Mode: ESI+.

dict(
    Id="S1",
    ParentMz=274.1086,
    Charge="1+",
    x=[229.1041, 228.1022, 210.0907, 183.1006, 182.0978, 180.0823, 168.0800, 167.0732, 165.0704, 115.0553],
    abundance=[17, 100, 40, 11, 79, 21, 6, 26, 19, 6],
    label=["", "C14H14NO2+ loss of CH2O2", "C14H12NO+ loss of CH2O2 + H2O", "", "C13H12N+ loss of C2H4O4", "C13H10N+ loss of C2H6O4", "C12H10N+ loss of C3H6O4", "C12H9N+•", "C13H9+ loss of C2H7NO4", "C9H7+ loss of C6H9NO4"]
)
Ion C15H16NO4+, likely [M+H]+ of C15H15NO4; structure open. (p = 0.94). Retention time: 5.0 min.

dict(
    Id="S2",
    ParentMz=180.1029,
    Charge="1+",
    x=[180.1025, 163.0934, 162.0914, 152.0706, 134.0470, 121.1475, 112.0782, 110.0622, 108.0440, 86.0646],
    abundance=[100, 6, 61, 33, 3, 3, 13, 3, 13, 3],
    label=["precursor", "", "C10H12NO+ loss of H2O", "C8H10NO2+ loss of C2H4", "", "", "", "", "C6H6NO+ loss of C4H8O", ""]
)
Ion C10H14NO2+, likely [M+H]+ of C10H13NO2; structure open. (p = 0.97). Retention time: 3.9 min.

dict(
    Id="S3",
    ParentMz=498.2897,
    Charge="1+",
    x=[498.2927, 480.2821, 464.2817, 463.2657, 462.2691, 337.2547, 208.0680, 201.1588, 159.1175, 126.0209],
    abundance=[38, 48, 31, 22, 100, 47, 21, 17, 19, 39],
    label=["precursor", "C26H42NO5S+ loss of H2O", "", "", "C26H40NO4S+ loss of 2 H2O", "", "", "", "C12H15+", ""]
)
Composition C26H44NO6S+; not identified further. Possibly formed in the source. (p = 1.00). Retention time: 5.6 min.

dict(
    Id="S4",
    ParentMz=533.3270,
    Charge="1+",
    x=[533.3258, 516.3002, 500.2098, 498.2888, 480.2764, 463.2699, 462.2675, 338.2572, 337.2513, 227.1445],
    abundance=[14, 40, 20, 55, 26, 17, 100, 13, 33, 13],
    label=["precursor", "C26H46NO7S+ loss of NH3", "", "C26H44NO6S+ loss of H2O + NH3", "C26H42NO5S+ loss of 2 H2O + NH3", "", "C26H40NO4S+ loss of H9NO3", "", "", "C16H19O+"]
)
Tentative: Taurocholic acid (C26H45NO7S, [M+NH4]+), CC(CCC(=O)NCCS(=O)(=O)O)C1CCC2C3C(O)CC4CC(O)CCC4(C)C3CC(O)C12C, or a close isomer. Retention time: 5.5 min.

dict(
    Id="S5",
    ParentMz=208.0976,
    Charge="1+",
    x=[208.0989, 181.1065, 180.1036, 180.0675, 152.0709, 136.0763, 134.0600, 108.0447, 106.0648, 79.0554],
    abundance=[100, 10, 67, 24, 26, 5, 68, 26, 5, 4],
    label=["precursor", "", "C10H14NO2+ loss of CO", "", "C8H10NO2+ loss of C3H4O", "C8H10NO+ loss of C3H4O2", "C8H8NO+ loss of C3H6O2", "C6H6NO+ loss of C5H8O2", "C7H8N+ loss of C4H6O3", "C6H7+ loss of C5H7NO3"]
)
Composition C11H14NO3+; not identified further. (p = 1.00). Retention time: 4.2 min.

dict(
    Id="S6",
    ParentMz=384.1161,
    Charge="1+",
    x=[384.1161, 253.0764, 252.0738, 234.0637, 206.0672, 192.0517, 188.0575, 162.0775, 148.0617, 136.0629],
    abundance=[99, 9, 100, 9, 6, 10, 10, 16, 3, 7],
    label=["precursor", "", "C9H10N5O4+ (piece *n1cnc2c(NC(CC(=O)O)C(=O)O)ncnc21)", "C9H8N5O3+ loss of C5H10O5", "", "", "C8H6N5O+ loss of C6H12O7", "", "", "C5H6N5+ protonated adenine"]
)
[M+H]+ of S-N6-succinyladenosine (C14H17N5O8); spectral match. O=C(O)CC(Nc1ncnc2c1ncn2C1OC(CO)C(O)C1O)C(=O)O. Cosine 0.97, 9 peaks. Retention time: 2.0 min.

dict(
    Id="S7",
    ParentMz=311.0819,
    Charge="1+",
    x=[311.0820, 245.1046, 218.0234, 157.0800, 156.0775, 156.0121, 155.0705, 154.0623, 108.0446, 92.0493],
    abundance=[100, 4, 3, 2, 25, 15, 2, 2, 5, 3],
    label=["precursor", "C12H13N4O2+ loss of H2O2S", "C6H8N3O4S+ loss of C6H7N", "", "C6H10N3O2+ loss of C6H5NO2S", "C6H6NO2S+ loss of C6H9N3O2", "C8H11O3+ loss of C4H4N4OS", "C6H8N3O2+ loss of C6H7NO2S", "C6H6NO+", "C6H6N+"]
)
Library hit: Sulfadimethoxine; C12H14N4O4S; [M+H]+; COc1cc(NS(=O)(=O)c2ccc(N)cc2)nc(OC)n1. Could also be Sulfadoxine (COc1ncnc(NS(=O)(=O)c2ccc(N)cc2)c1OC). Retention time: 4.9 min.

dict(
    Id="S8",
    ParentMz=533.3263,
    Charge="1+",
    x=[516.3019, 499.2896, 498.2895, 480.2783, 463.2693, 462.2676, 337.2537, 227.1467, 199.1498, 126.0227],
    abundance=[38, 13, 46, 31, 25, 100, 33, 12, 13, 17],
    label=["C26H46NO7S+ loss of NH3", "", "C26H44NO6S+ loss of H2O + NH3", "C26H42NO5S+ loss of 2 H2O + NH3", "", "C26H40NO4S+ loss of H9NO3", "", "C13H23OS+", "C15H19+", "C2H8NO3S+"]
)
[M+NH4]+ of C26H45NO7S. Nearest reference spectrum Taurocholic acid, CC(CCC(=O)NCCS(=O)(=O)O)C1CCC2C3C(O)CC4CC(O)CCC4(C)C3CC(O)C12C; the fit is partial, so an isomer is as likely. Retention time: 5.6 min.

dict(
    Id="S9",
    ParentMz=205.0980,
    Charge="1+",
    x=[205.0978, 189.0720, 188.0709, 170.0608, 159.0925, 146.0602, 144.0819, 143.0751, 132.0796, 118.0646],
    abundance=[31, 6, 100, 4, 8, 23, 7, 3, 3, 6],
    label=["precursor", "", "C11H10NO2+ loss of NH3", "C11H8NO+ loss of H2O + NH3", "C10H11N2+ loss of CH2O2", "C9H8NO+ loss of C2H5NO", "C10H10N+ loss of CH3NO2", "", "", "C8H8N+ loss of C3H5NO2"]
)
[M+H]+ of Tryptophan (C11H12N2O2); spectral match. NC(Cc1c[nH]c2ccccc12)C(=O)O The isomer O=C(O)CNCc1c[nH]c2ccccc12 fits about as well. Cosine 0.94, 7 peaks. Retention time: 1.8 min.

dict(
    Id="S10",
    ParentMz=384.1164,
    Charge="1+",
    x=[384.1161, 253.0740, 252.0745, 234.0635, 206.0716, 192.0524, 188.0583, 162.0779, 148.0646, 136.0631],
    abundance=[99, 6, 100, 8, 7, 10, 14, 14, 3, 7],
    label=["precursor", "C13H9N4O2+ loss of CH9NO6", "", "C9H8N5O3+ loss of C5H10O5", "C13H8N3+ loss of CH10N2O8", "C7H6N5O2+ loss of C7H12O6", "", "C7H8N5+", "", ""]
)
[M+H]+, C14H17N5O8, O=C(O)CC(Nc1ncnc2c1ncn2C1OC(CO)C(O)C1O)C(=O)O, S-N6-succinyladenosine [level 2]. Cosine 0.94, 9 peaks. Retention time: 1.9 min.

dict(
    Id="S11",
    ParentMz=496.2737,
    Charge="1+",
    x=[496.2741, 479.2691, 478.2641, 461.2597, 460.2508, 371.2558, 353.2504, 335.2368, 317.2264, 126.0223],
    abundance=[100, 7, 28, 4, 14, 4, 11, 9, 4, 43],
    label=["precursor", "", "C26H40NO5S+ loss of H2O", "", "C26H38NO4S+ loss of 2 H2O", "C24H35O3+ loss of C2H7NO3S", "", "C24H31O+ loss of C2H11NO5S", "C24H29+ loss of C2H13NO6S", "C2H8NO3S+"]
)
Composition C26H42NO6S+; not identified further. Class: Steroids and steroid derivatives. (p = 1.00). Retention time: 5.3 min.

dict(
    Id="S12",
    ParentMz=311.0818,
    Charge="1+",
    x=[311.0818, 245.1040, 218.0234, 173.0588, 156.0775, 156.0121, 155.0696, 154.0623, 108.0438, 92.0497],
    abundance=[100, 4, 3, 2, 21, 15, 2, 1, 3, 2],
    label=["precursor", "C12H13N4O2+ loss of H2O2S", "C6H8N3O4S+ loss of C6H7N", "", "C6H10N3O2+ loss of C6H5NO2S", "C6H6NO2S+ loss of C6H9N3O2", "C8H11O3+ loss of C4H4N4OS", "C6H8N3O2+ loss of C6H7NO2S", "C6H6NO+", "C6H6N+"]
)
[M+H]+ of Sulfadimethoxine (C12H14N4O4S); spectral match. COc1cc(NS(=O)(=O)c2ccc(N)cc2)nc(OC)n1 The isomer Sulfadoxine (COc1ncnc(NS(=O)(=O)c2ccc(N)cc2)c1OC) fits about as well. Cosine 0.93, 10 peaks. Retention time: 4.9 min.

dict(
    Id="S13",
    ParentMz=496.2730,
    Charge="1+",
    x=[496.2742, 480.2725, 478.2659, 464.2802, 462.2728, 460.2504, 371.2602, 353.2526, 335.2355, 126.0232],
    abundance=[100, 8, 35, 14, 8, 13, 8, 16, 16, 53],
    label=["precursor", "", "C26H40NO5S+ loss of H2O", "", "", "C26H38NO4S+ loss of 2 H2O", "", "C21H37O2S+ loss of C5H5NO4", "C24H31O+ loss of C2H11NO5S", "C2H8NO3S+"]
)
Composition C26H42NO6S+; not identified further. (p = 1.00). Retention time: 5.3 min.

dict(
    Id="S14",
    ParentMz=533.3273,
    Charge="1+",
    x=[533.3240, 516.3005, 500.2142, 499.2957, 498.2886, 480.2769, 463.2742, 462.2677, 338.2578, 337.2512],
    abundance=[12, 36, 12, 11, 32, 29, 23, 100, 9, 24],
    label=["precursor", "C26H46NO7S+ loss of NH3", "", "C26H45NO6S+•", "C26H44NO6S+ loss of H2O + NH3", "C26H42NO5S+ loss of 2 H2O + NH3", "C23H43O7S+ loss of C3H6N2", "C26H40NO4S+ loss of H9NO3", "", ""]
)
C26H45NO7S, [M+NH4]+: Taurocholic acid or an isomer (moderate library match). CC(CCC(=O)NCCS(=O)(=O)O)C1CCC2C3C(O)CC4CC(O)CCC4(C)C3CC(O)C12C. Retention time: 5.5 min.

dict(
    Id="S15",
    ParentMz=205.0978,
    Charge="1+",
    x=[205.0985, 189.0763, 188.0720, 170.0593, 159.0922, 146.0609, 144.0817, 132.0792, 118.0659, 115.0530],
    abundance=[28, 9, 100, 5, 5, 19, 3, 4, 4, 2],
    label=["precursor", "", "C11H10NO2+ loss of NH3", "C11H8NO+ loss of H2O + NH3", "C10H11N2+ loss of CH2O2", "C9H8NO+ loss of C2H5NO", "C10H10N+ loss of CH3NO2", "", "C8H8N+ loss of C3H5NO2", ""]
)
Putatively Tryptophan (C11H12N2O2, [M+H]+): NC(Cc1c[nH]c2ccccc12)C(=O)O Ambiguous: O=C(O)CNCc1c[nH]c2ccccc12 fits too. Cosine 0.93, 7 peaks. Retention time: 1.7 min.

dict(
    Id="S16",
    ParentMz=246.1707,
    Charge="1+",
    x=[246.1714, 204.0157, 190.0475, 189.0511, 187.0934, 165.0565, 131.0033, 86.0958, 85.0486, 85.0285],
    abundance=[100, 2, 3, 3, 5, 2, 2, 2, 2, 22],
    label=["precursor", "", "", "", "", "", "", "C5H12N+ loss of C7H12O4", "", "C4H5O2+ loss of C8H19NO2"]
)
Composition C12H24NO4+; not identified further. (p = 0.97). Retention time: 3.3 min.

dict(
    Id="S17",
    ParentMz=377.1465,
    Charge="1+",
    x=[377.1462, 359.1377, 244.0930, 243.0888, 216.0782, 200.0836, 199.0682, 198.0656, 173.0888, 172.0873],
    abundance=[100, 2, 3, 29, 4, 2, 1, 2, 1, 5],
    label=["precursor", "C17H19N4O5+ loss of H2O", "", "C12H11N4O2+ (piece *n1c2nc(=O)[nH]c(=O)c-2nc2cc(C)c(C)cc21)", "", "", "", "C11H8N3O+ loss of C6H13NO5", "", "C10H10N3+"]
)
[M+H]+, C17H20N4O6, Cc1cc2nc3c(=O)[nH]c(=O)nc-3n(CC(O)C(O)C(O)CO)c2cc1C, Riboflavin [level 2]. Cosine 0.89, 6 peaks. Retention time: 3.8 min.

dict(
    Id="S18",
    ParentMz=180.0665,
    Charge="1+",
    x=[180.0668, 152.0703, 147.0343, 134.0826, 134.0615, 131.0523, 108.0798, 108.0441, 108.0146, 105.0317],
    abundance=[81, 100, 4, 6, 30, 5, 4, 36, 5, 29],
    label=["precursor", "C8H10NO2+ loss of CO", "", "", "C8H8NO+ loss of CH2O2", "", "C7H10N+ loss of C2O3", "C6H6NO+ loss of C3H4O2", "", ""]
)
Composition C9H10NO3+; not identified further. (p = 1.00). Retention time: 2.8 min.

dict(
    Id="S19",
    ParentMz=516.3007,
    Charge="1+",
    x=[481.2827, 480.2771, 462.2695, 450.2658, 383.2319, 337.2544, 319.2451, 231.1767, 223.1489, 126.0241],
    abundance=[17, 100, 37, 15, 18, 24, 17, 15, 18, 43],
    label=["", "C26H42NO5S+ loss of 2 H2O", "C26H40NO4S+ loss of 3 H2O", "", "", "", "", "C13H27OS+", "C17H19+", ""]
)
Composition C26H46NO7S+; not identified further. (p = 0.99). Retention time: 4.8 min.

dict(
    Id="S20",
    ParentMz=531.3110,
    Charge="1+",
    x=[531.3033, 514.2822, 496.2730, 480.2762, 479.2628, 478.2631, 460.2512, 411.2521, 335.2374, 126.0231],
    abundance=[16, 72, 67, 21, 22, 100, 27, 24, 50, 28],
    label=["", "C26H44NO7S+ loss of NH3", "C26H42NO6S+ loss of H2O + NH3", "", "", "C26H40NO5S+ loss of 2 H2O + NH3", "C26H38NO4S+ loss of H9NO3", "", "", "C2H8NO3S+"]
)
Ion C26H47N2O7S+, likely [M+NH4]+ of C26H43NO7S; structure open. Class: Steroids and steroid derivatives. (p = 0.91). Retention time: 5.2 min.
Ranked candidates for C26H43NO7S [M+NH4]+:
7-oxo-taurodeoxycholate, CC(CCC(=O)NCCS(=O)(=O)O)C1CCC2C3C(=O)CC4CC(O)CCC4(C)C3CC(O)C12C, p=19%
something else, p=81%

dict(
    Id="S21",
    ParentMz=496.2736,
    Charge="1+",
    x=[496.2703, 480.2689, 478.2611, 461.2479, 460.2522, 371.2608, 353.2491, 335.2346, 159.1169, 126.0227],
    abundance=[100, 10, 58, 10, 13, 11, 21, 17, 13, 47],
    label=["precursor", "", "C26H40NO5S+ loss of H2O", "", "C26H38NO4S+ loss of 2 H2O", "", "", "", "C12H15+", "C2H8NO3S+"]
)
Composition C26H42NO6S+; not identified further. Class: Steroids and steroid derivatives. (p = 1.00) Co-elutes with S20, which gives this ion as a fragment: possibly formed in the source. Retention time: 5.2 min.

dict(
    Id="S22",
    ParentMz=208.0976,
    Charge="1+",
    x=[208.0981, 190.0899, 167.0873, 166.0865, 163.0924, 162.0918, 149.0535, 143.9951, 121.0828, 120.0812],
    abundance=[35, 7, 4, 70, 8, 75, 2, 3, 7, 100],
    label=["precursor", "", "", "C9H12NO2+ loss of C2H2O", "", "C10H12NO+ loss of CH2O2", "", "", "", "C8H10N+ phenylalanine immonium"]
)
Putatively N-acetylphenylalanine (C11H13NO3, [M+H]+): c1(CC(NC(C)=O)C(=O)O)ccccc1. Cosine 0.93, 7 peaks. Retention time: 4.0 min.

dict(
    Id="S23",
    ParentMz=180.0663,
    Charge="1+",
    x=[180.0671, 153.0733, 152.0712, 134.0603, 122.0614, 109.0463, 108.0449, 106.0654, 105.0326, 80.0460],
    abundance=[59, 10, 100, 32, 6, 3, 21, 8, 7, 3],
    label=["precursor", "", "C8H10NO2+ loss of CO", "C8H8NO+ loss of CH2O2", "C7H8NO+ loss of C2H2O2", "", "C6H6NO+ loss of C3H4O2", "C7H8N+ loss of C2H2O3", "C7H5O+ loss of C2H5NO2", ""]
)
Composition C9H10NO3+; not identified further. (p = 0.92). Retention time: 2.9 min.

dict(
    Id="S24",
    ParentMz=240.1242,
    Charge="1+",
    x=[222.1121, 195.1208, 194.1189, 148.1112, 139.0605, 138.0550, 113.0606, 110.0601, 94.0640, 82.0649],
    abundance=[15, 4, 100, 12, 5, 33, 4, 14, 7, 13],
    label=["C12H16NO3+ loss of H2O", "", "C11H16NO2+ loss of CH2O2", "C10H14N+ loss of C2H4O4", "", "C7H8NO2+ loss of C5H10O2", "C6H9O2+ loss of C6H9NO2", "C6H8NO+ loss of C6H10O3", "C6H8N+ loss of C6H10O4", "C5H8N+ loss of C7H10O4"]
)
Ion C12H18NO4+, likely [M+H]+ of C12H17NO4; structure open. (p = 0.98). Retention time: 4.8 min.

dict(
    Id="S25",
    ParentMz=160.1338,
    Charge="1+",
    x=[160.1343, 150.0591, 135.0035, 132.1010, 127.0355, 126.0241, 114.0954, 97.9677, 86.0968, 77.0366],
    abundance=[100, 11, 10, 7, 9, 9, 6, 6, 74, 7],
    label=["precursor", "", "", "C6H14NO2+ loss of C2H4", "", "", "", "", "C5H12N+ loss of C3H6O2", ""]
)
Composition C8H18NO2+; not identified further. (p = 0.99). Retention time: 3.5 min.

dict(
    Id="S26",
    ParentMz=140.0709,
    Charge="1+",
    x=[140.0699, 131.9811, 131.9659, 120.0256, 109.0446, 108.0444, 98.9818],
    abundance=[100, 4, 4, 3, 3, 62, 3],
    label=["precursor", "", "", "", "", "C6H6NO+ loss of CH4O", ""]
)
Ion C7H10NO2+, likely [M+H]+ of C7H9NO2; structure open. (p = 0.94). Retention time: 3.5 min.

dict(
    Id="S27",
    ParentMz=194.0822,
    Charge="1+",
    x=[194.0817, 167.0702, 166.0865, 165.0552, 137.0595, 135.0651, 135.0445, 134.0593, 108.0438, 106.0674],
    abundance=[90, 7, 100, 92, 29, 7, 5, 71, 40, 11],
    label=["precursor", "C9H11O3+ loss of HCN", "C9H12NO2+ loss of CO", "C9H9O3+ loss of CH3N", "C8H9O2+ loss of C2H3NO", "", "C8H7O2+ loss of C2H5NO", "C8H8NO+ loss of C2H4O2", "C6H6NO+ loss of C4H6O2", ""]
)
Composition C10H12NO3+; not identified further. (p = 0.98). Retention time: 3.7 min.

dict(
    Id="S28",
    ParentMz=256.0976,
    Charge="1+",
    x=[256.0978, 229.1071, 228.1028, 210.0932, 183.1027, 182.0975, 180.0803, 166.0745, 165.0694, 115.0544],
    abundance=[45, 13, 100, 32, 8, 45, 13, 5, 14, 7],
    label=["precursor", "", "C14H14NO2+ loss of CO", "C14H12NO+ loss of CH2O2", "", "C13H12N+ loss of C2H2O3", "C13H10N+ loss of C2H4O3", "", "C13H9+ loss of C2H5NO3", "C9H7+ loss of C6H7NO3"]
)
Tentative composition C15H14NO3+. (p = 0.77). Retention time: 5.0 min.

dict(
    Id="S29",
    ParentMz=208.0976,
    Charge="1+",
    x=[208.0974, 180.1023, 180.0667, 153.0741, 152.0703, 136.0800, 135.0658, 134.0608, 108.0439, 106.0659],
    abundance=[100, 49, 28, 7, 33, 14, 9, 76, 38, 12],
    label=["precursor", "C10H14NO2+ loss of CO", "C9H10NO3+ loss of C2H4", "", "C8H10NO2+ loss of C3H4O", "", "", "C8H8NO+ loss of C3H6O2", "C6H6NO+ loss of C5H8O2", "C7H8N+ loss of C4H6O3"]
)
Composition C11H14NO3+; not identified further. (p = 1.00). Retention time: 4.2 min.

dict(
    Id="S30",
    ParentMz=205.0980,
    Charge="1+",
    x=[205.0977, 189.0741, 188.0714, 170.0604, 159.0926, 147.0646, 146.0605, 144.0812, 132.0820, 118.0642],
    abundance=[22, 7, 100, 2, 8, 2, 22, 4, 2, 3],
    label=["precursor", "", "C11H10NO2+ loss of NH3", "C11H8NO+ loss of H2O + NH3", "C10H11N2+ loss of CH2O2", "", "C9H8NO+ loss of C2H5NO", "C10H10N+ loss of CH3NO2", "C9H10N+ loss of C2H3NO2", "C8H8N+ loss of C3H5NO2"]
)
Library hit: Tryptophan; C11H12N2O2; [M+H]+; C(=O)(O)C(N)Cc1c[nH]c2ccccc12. The spectrum does not separate it from O=C(O)CNCc1c[nH]c2ccccc12. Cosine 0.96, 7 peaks. Retention time: 1.8 min.

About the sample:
Organism: Mus musculus
MS platform: maXis
Study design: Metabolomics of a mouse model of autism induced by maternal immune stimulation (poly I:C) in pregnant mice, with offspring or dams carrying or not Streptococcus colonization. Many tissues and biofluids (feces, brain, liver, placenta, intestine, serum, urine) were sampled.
Treatment: poly I:C, no Streptococcus
Material: liver
Title: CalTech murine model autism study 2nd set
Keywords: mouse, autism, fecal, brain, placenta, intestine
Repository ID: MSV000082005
